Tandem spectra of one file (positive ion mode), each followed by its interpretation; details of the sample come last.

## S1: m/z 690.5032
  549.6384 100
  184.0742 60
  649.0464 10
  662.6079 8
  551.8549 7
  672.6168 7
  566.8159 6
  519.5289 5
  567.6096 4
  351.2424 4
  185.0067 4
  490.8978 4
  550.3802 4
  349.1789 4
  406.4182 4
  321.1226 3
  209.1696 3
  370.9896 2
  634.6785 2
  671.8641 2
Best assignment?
Fragments are those of a phosphatidylcholine. Mass fits PC 29:1, C37H72NO8P, as [M+H]+. Sum composition; the individual chains are not resolved. Elutes at 52.4 min.

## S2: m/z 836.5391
  184.0729 100
  651.5341 37
  185.0764 20
  341.3041 11 [C21H41O3+]
  95.0854 7 [C7H11+]
  186.0775 7
  131.0852 4 [C10H11+]
  105.0698 4 [C8H9+]
  91.0543 4 [C7H7+]
  109.1010 4 [C8H13+]
  119.0852 4
  117.0695 4
  124.9995 4
  385.2759 3
  93.0696 3
  133.1010 2
  123.1162 2
  354.2992 2
  159.1169 2
  171.1167 2
  207.9970 2
What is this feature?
Fragments are those of a phosphatidylserine. Mass fits PS 40:6, C46H78NO10P, as [M+H]+. Elutes at 53.2 min.

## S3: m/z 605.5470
  605.5485 100 [C39H73O4+ (precursor)]
  95.0854 52 [C7H11+]
  109.1009 40 [C8H13+]
  97.1010 31 [C7H13+]
  265.2519 21 [C18H33O+]
  123.1166 20 [C9H15+]
  121.1009 20 [C9H13+]
  135.1165 19 [C10H15+]
  111.1166 18 [C8H15+]
  137.1320 10 [C10H17+]
  149.1321 9 [C11H17+]
  247.2414 9 [C18H31+]
  267.2676 7 [C18H35O+]
  93.0698 7 [C7H9+]
  107.0853 6 [C8H11+]
  151.1479 6 [C11H19+]
  165.1632 4 [C12H21+]
  163.1480 4 [C12H19+]
  125.1321 3 [C9H17+]
  153.1271 3 [C10H17O+]
  249.2572 2 [C18H33+]
  179.1790 2
  99.0801 2
  111.0804 2
  139.1115 2
  177.1646 1
Annotation?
C39H73O4+; most likely C39H74O5 as [M+H-H2O]+. No structure assigned. Elutes at 53.0 min.

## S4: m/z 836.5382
  651.5321 100
  341.3033 28 [C21H41O3+]
  131.0855 13 [C10H11+]
  119.0851 12 [C9H11+]
  91.0538 12 [C7H7+]
  95.0853 12 [C7H11+]
  145.1004 12 [C11H13+]
  117.0688 11 [C9H9+]
  105.0698 9 [C8H9+]
  171.1168 8 [C13H15+]
  93.0697 7 [C7H9+]
  354.2985 7 [C21H40NO3+]
  109.1007 6 [C8H13+]
  385.2820 6
  341.0068 5
  133.1007 5 [C10H13+]
  128.1729 5
  738.5503 5
  111.1165 5 [C8H15+]
  106.0473 5
  605.1358 4
  752.1395 4
  267.8754 4
  239.1807 4
  161.1305 4
  115.0429 4
  746.7428 4
Which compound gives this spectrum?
Level 3: PS 40:6 | C46H78NO10P | [M+H]+. Sum composition; the individual chains are not resolved. Elutes at 50.0 min.

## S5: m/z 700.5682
  91.0541 100 [C7H7+]
  105.0696 61 [C8H9+]
  119.0852 52 [C9H11+]
  93.0698 49 [C7H9+]
  131.0851 41 [C10H11+]
  117.0696 38 [C9H9+]
  264.2679 34 [C18H34N+]
  95.0854 32 [C7H11+]
  133.1008 28 [C10H13+]
  107.0850 23 [C8H11+]
  145.1003 18 [C11H13+]
  92.0574 17
  121.1006 15 [C9H13+]
  129.0696 15 [C10H9+]
  132.0888 14
  106.0733 12
  118.0731 11
  184.0708 11
  94.0731 9
  171.1162 9 [C13H15+]
  159.1171 8 [C12H15+]
  109.1012 8 [C8H13+]
  95.0489 8 [C6H7O+]
  147.1164 7 [C11H15+]
  143.0852 7 [C11H11+]
  134.1041 7
  120.0886 7
  282.2798 6 [C18H36NO+]
  108.0882 6
  103.0545 6 [C8H7+]
  298.9147 5
  602.1342 5
  146.1040 5
  103.8854 5
  578.3890 5
  573.0180 4
Annotation?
[M+H]+ of HexCer 18:1;O2/16:0, C40H77NO8 (rule-based lipid annotation). Elutes at 52.1 min.

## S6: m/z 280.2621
  263.2597 100
  245.2440 46
  168.1932 8
  217.2346 8
  156.2032 7
  191.0701 7
  246.2221 6 [C17H28N+ loss of CH6O]
  205.2157 6
  167.0770 5
  165.1144 5
  253.1215 3
  121.1038 3
  163.1330 3
Which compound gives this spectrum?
Ion formula C18H34NO+; adduct and structure open. Elutes at 50.2 min.

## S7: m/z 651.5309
  651.5326 100 [C43H71O4+ (precursor)]
  95.0853 30 [C7H11+]
  109.1009 20 [C8H13+]
  131.0851 19 [C10H11+]
  91.0540 19 [C7H7+]
  119.0852 17 [C9H11+]
  93.0696 15 [C7H9+]
  105.0696 14 [C8H9+]
  117.0695 14 [C9H9+]
  145.1007 13 [C11H13+]
  97.1009 12 [C7H13+]
  123.1165 10 [C9H15+]
  133.1008 10 [C10H13+]
  107.0852 9 [C8H11+]
  341.3040 9 [C21H41O3+]
  159.1164 9 [C12H15+]
  121.1009 8 [C9H13+]
  267.2675 7 [C18H35O+]
  111.1165 7 [C8H15+]
  129.0694 7 [C10H9+]
  143.0850 6 [C11H11+]
  201.1630 6 [C15H21+]
  157.1007 5 [C12H13+]
  147.1162 5 [C11H15+]
  173.1317 5 [C13H17+]
  161.1320 5 [C12H17+]
  137.1321 5 [C10H17+]
  171.1162 4 [C13H15+]
  135.1164 4 [C10H15+]
  185.1318 3 [C14H17+]
  183.1159 3 [C14H15+]
  169.1006 3 [C13H13+]
  249.2571 2 [C18H33+]
  322.0127 2
  141.0694 2 [C11H9+]
  199.1478 2 [C15H19+]
Annotation?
Ion formula C43H71O4+; adduct and structure open. Likely class: Glycerolipids. Elutes at 51.1 min.

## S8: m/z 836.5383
  651.5331 100
  341.3043 37 [C21H41O3+]
  95.0853 20 [C7H11+]
  184.0727 15
  91.0540 12 [C7H7+]
  131.0853 12 [C10H11+]
  109.1011 12 [C8H13+]
  93.0698 11 [C7H9+]
  119.0856 11 [C9H11+]
  133.1010 10 [C10H13+]
  117.0694 9 [C9H9+]
  354.3012 8 [C21H40NO3+]
  123.1170 8 [C9H15+]
  385.2748 8
  145.1006 8 [C11H13+]
  97.1008 8 [C7H13+]
  107.0850 7 [C8H11+]
  806.5403 7
  185.0786 5
  398.2679 5 [C25H36NO3+]
  173.1329 5 [C13H17+]
  159.1166 5 [C12H15+]
  261.8636 4
  143.0852 4 [C11H11+]
  161.1329 4 [C12H17+]
  155.0094 4 [C3H8O5P+]
  805.4970 4
  734.0817 4
  751.2335 3
  367.2599 3
  364.1100 3
  237.1613 3
  651.1843 3
  651.2302 3
  547.6000 3
  137.1117 3
What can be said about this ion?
Fragments are those of a phosphatidylserine. Mass fits PS 40:6, C46H78NO10P, as [M+H]+. Elutes at 51.1 min.

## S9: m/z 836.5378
  651.5323 100
  184.0728 95
  341.3042 32 [C21H41O3+]
  185.0759 23
  95.0853 21 [C7H11+]
  131.0849 15 [C10H11+]
  109.1007 15 [C8H13+]
  93.0695 13 [C7H9+]
  91.0539 13 [C7H7+]
  119.0851 11 [C9H11+]
  97.1009 9 [C7H13+]
  145.1010 9 [C11H13+]
  105.0697 9 [C8H9+]
  133.1008 8 [C10H13+]
  117.0693 8 [C9H9+]
  159.1172 7 [C12H15+]
  107.0847 7 [C8H11+]
  267.2625 6
  155.0098 6 [C3H8O5P+]
  186.0761 6
  147.1164 5 [C11H15+]
  354.3001 5 [C21H40NO3+]
  157.1031 5
  201.1632 5 [C15H21+]
  161.1322 4 [C12H17+]
  173.1320 4 [C13H17+]
  299.0205 4
  171.1157 4 [C13H15+]
  311.2370 4
  132.9508 4
  127.9074 3
  266.2861 3
What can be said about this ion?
phosphatidylserine; PS 40:6; C46H78NO10P; [M+H]+. Elutes at 52.2 min.

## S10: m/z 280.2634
  280.2627 100 [C18H34NO+ (precursor)]
  263.2364 65 [C18H31O+ loss of NH3]
  245.2257 42 [C18H29+ loss of H2O + NH3]
  109.1010 8 [C8H13+]
  95.0854 8 [C7H11+]
  123.1165 7 [C9H15+]
  165.1633 6 [C12H21+]
  149.1321 6 [C11H17+]
  179.1790 6 [C13H23+]
  114.0911 5 [C6H12NO+]
  128.1067 5 [C7H14NO+]
  163.1477 5 [C12H19+]
  135.1165 5 [C10H15+]
  151.1478 5 [C11H19+]
  121.1009 4 [C9H13+]
  175.1476 4
  142.1222 4 [C8H16NO+]
  137.1321 4 [C10H17+]
  161.1321 4
  147.1165 4 [C11H15+]
  133.1008 4 [C10H13+]
  97.1010 4 [C7H13+]
  156.1380 4 [C9H18NO+]
  184.1690 4 [C11H22NO+ loss of C7H12]
  170.1536 3 [C10H20NO+]
  198.1847 3 [C12H24NO+ loss of C6H10]
  189.1632 3
  100.0755 3 [C5H10NO+]
  221.2258 3 [C16H29+ loss of C2H5NO]
  111.1166 2
  119.0853 2
  167.1426 2
  210.1849 2
  139.1112 2
  179.1425 2
  153.1269 2
Which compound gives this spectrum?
Ion formula C18H34NO+; adduct and structure open. Elutes at 52.7 min.

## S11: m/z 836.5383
  651.5320 100
  341.3038 29 [C21H41O3+]
  95.0854 17 [C7H11+]
  91.0540 15 [C7H7+]
  119.0851 13 [C9H11+]
  131.0850 13 [C10H11+]
  93.0697 11 [C7H9+]
  145.1006 11 [C11H13+]
  109.1008 11 [C8H13+]
  105.0698 10 [C8H9+]
  133.1011 10 [C10H13+]
  184.0728 8
  159.1166 8 [C12H15+]
  117.0696 8 [C9H9+]
  157.1006 7 [C12H13+]
  97.1006 7 [C7H13+]
  385.2682 7
  121.1007 6 [C9H13+]
  354.3000 6 [C21H40NO3+]
  173.1320 6 [C13H17+]
  499.2161 6
  143.0848 6 [C11H11+]
  129.0696 6 [C10H9+]
  267.2659 6
  387.1009 5
  123.1163 5 [C9H15+]
  107.0851 5 [C8H11+]
  398.2690 5 [C25H36NO3+]
  155.0095 5 [C3H8O5P+]
  171.1168 4 [C13H15+]
  185.1320 4 [C14H17+]
  201.1631 4 [C15H21+]
  161.1314 4
  111.1169 4
  500.2281 4
  367.2620 4
Identity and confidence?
[M+H]+ of PS 40:6, C46H78NO10P (rule-based lipid annotation). Elutes at 49.0 min.

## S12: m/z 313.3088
  313.3085 100 [C20H41O2+ (precursor)]
  103.0752 50 [C5H11O2+]
  97.1010 23 [C7H13+]
  95.0854 21 [C7H11+]
  117.0908 21 [C6H13O2+]
  135.1166 17 [C10H15+]
  149.1322 15 [C11H17+]
  121.1010 15 [C9H13+]
  139.1114 14 [C9H15O+]
  109.1010 14 [C8H13+]
  125.0958 13 [C8H13O+]
  215.2000 13 [C13H27O2+ loss of C7H14]
  173.1531 12 [C10H21O2+]
  201.1844 11 [C12H25O2+]
  131.1064 11 [C7H15O2+]
  101.0597 11 [C5H9O2+]
  153.1270 11 [C10H17O+]
  229.2160 11 [C14H29O2+ loss of C6H12]
  187.1690 10 [C11H23O2+]
  243.2309 10 [C15H31O2+ loss of C5H10]
  159.1375 9 [C9H19O2+]
  163.1477 8 [C12H19+]
  107.0854 8 [C8H11+]
  145.1219 8 [C8H17O2+]
  97.0647 8 [C6H9O+]
  111.0802 8 [C7H11O+]
  123.1166 8 [C9H15+]
  257.2470 7 [C16H33O2+ loss of C4H8]
  111.1166 7 [C8H15+]
  177.1635 6
  167.1427 6 [C11H19O+]
  93.0698 6 [C7H9+]
  181.1581 6
  191.1787 5
  195.1739 4
  115.0752 4 [C6H11O2+]
What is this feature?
Ion formula C20H41O2+; adduct and structure open. Likely class: Fatty Acyls. Elutes at 48.6 min.

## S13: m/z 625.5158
  339.2887 100 [C21H39O3+]
  95.0854 69 [C7H11+]
  121.1009 49 [C9H13+]
  119.0853 46 [C9H11+]
  109.1010 40 [C8H13+]
  91.0541 37 [C7H7+]
  625.5173 35 [C41H69O4+ (precursor)]
  93.0697 34 [C7H9+]
  105.0697 34 [C8H9+]
  135.1165 33 [C10H15+]
  133.1009 33 [C10H13+]
  107.0853 26 [C8H11+]
  203.1789 26 [C15H23+]
  97.1010 25 [C7H13+]
  131.0852 20 [C10H11+]
  265.2520 18 [C18H33O+]
  149.1322 17 [C11H17+]
  117.0696 17 [C9H9+]
  123.1165 16 [C9H15+]
  147.1165 15 [C11H15+]
  145.1008 12 [C11H13+]
  111.1167 11 [C8H15+]
  171.1163 10 [C13H15+]
  393.2988 10 [C24H41O4+]
  157.1009 9 [C12H13+]
  247.2416 9 [C18H31+]
  97.0647 8 [C6H9O+]
  129.0695 8 [C10H9+]
  161.1320 8 [C12H17+]
  159.1166 8 [C12H15+]
  163.1479 8 [C12H19+]
  143.0853 7 [C11H11+]
  137.1320 7 [C10H17+]
  175.1476 6 [C13H19+]
  151.1478 6 [C11H19+]
  269.2263 5 [C20H29+]
What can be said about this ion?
C41H69O4+; most likely C41H70O5 as [M+H-H2O]+. No structure assigned. Likely class: Glycerolipids. Elutes at 53.4 min.

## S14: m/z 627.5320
  627.5330 100 [C41H71O4+ (precursor)]
  95.0853 86 [C7H11+]
  109.1009 50 [C8H13+]
  119.0852 48 [C9H11+]
  91.0540 47 [C7H7+]
  105.0696 46 [C8H9+]
  133.1008 38 [C10H13+]
  93.0696 35 [C7H9+]
  121.1009 29 [C9H13+]
  203.1786 26 [C15H23+]
  107.0853 26 [C8H11+]
  123.1165 25 [C9H15+]
  97.1010 24 [C7H13+]
  131.0851 23 [C10H11+]
  147.1163 19 [C11H15+]
  135.1164 17 [C10H15+]
  117.0695 17 [C9H9+]
  239.2365 16 [C16H31O+]
  145.1007 14 [C11H13+]
  137.1320 13 [C10H17+]
  161.1320 12 [C12H17+]
  99.0804 9 [C6H11O+]
  175.1473 9 [C13H19+]
  149.1323 8 [C11H17+]
  163.1476 8 [C12H19+]
  159.1165 6 [C12H15+]
  313.2736 6 [C19H37O3+]
  111.1166 6 [C8H15+]
  201.1631 6 [C15H21+]
  173.1313 6 [C13H17+]
  187.1480 6 [C14H19+]
  215.1784 5 [C16H23+]
  185.1322 5 [C14H17+]
  151.1476 5 [C11H19+]
  143.0853 5 [C11H11+]
  341.3039 5 [C21H41O3+]
Identity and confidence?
C41H71O4+; most likely C41H72O5 as [M+H-H2O]+. No structure assigned. Likely class: Glycerolipids. Elutes at 48.7 min.

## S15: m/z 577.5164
  577.5184 100 [C37H69O4+ (precursor)]
  95.0854 60 [C7H11+]
  109.1010 44 [C8H13+]
  97.1011 25 [C7H13+]
  265.2520 22 [C18H33O+]
  123.1166 20 [C9H15+]
  121.1010 17 [C9H13+]
  135.1165 16 [C10H15+]
  239.2365 15 [C16H31O+]
  149.1322 10 [C11H17+]
  111.1166 10 [C8H15+]
  137.1322 10 [C10H17+]
  247.2410 7 [C18H31+]
  151.1477 6 [C11H19+]
  165.1633 6 [C12H21+]
  163.1478 6 [C12H19+]
  107.0853 4 [C8H11+]
  93.0697 4 [C7H9+]
  125.1323 3 [C9H17+]
  221.2261 3 [C16H29+]
  113.0957 3 [C7H13O+]
  177.1631 2
  111.0806 2
  99.0803 2
  179.1789 1
What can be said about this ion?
Ion formula C37H69O4+; adduct and structure open. Elutes at 49.6 min.

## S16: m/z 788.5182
  647.5015 100 [C43H67O4+]
  184.0727 91 [C5H15NO4P+]
  95.0853 23 [C7H11+]
  91.0540 16 [C7H7+]
  131.0850 15 [C10H11+]
  337.2725 15 [C21H37O3+]
  93.0697 13 [C7H9+]
  133.1007 12 [C10H13+]
  119.0852 12 [C9H11+]
  109.1009 12 [C8H13+]
  107.0852 12 [C8H11+]
  788.5193 11 [C45H75NO8P+ (precursor)]
  263.2371 10 [C18H31O+]
  105.0695 10 [C8H9+]
  311.2371 9 [C22H31O+]
  121.1006 9 [C9H13+]
  145.1006 8 [C11H13+]
  123.1164 8 [C9H15+]
  117.0693 8 [C9H9+]
  159.1161 7 [C12H15+]
  690.5403 7
  161.1320 6 [C12H17+]
  135.1161 6 [C10H15+]
  354.2781 6 [C24H36NO+]
  147.1160 6 [C11H15+]
  143.0853 5 [C11H11+]
  129.0696 5 [C10H9+]
  341.3057 5 [C21H41O3+]
  385.2726 4 [C25H37O3+]
  157.1005 4 [C12H13+]
  171.1160 4 [C13H15+]
  173.1313 4 [C13H17+]
  149.1314 4
  201.1642 4
  175.1476 4
  163.1478 4
Annotation?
Ion formula C45H75NO8P+; adduct and structure open. Elutes at 49.4 min.

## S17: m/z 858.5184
  207.9975 100 [C3H8NNaO6P+]
  673.5149 37
  651.5334 19
  120.9659 18
  184.0729 12
  110.0210 5 [C3H5NNaO2+]
  443.2523 3
  771.4910 2
  691.5251 2
  487.2205 2
Which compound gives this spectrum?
C46H78NNaO10P+; most likely C46H78NO10P as [M+Na]+. No structure assigned. Likely class: Glycerophospholipids. Elutes at 51.4 min.

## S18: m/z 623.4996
  91.0541 100 [C7H7+]
  95.0854 95 [C7H11+]
  131.0852 65 [C10H11+]
  105.0697 64 [C8H9+]
  93.0697 61 [C7H9+]
  117.0696 55 [C9H9+]
  119.0853 52 [C9H11+]
  109.1009 50 [C8H13+]
  145.1008 35 [C11H13+]
  129.0696 27 [C10H9+]
  107.0853 27 [C8H11+]
  133.1008 24 [C10H13+]
  143.0851 20 [C11H11+]
  159.1165 18 [C12H15+]
  123.1165 17 [C9H15+]
  97.1010 16 [C7H13+]
  121.1009 15 [C9H13+]
  157.1008 13 [C12H13+]
  147.1165 11 [C11H15+]
  171.1163 8 [C13H15+]
  141.0695 8 [C11H9+]
  115.0540 8 [C9H7+]
  155.0852 8 [C12H11+]
  169.1008 8 [C13H13+]
  173.1319 8 [C13H17+]
  95.0491 7 [C6H7O+]
  128.0617 7
  161.1320 7 [C12H17+]
  135.1165 6 [C10H15+]
  137.1320 5 [C10H17+]
  97.0647 5 [C6H9O+]
  183.1163 5 [C14H15+]
  185.1317 5 [C14H17+]
  201.1630 5 [C15H21+]
  109.0645 4
  103.0540 4
Which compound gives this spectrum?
Ion formula C41H67O4+; adduct and structure open. Elutes at 52.1 min.

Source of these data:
Source: Mus musculus
Instrument: LTQ Orbitrap Velos
Study design: Lipidomics of C57BL/6J mouse cortex after infection with wild-type West Nile virus, an E218A mutant, or mock inoculation with PBS. Samples were collected at 1, 2, 4 and 6 days after infection with 5 mice per group.
Treatment: wild-type West Nile virus
Time: 6 days
Method: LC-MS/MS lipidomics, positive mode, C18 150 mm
Extract: MPLEx chloroform/methanol, lipid phase
Material: brain cortex
Strain: C57BL/6J
Study: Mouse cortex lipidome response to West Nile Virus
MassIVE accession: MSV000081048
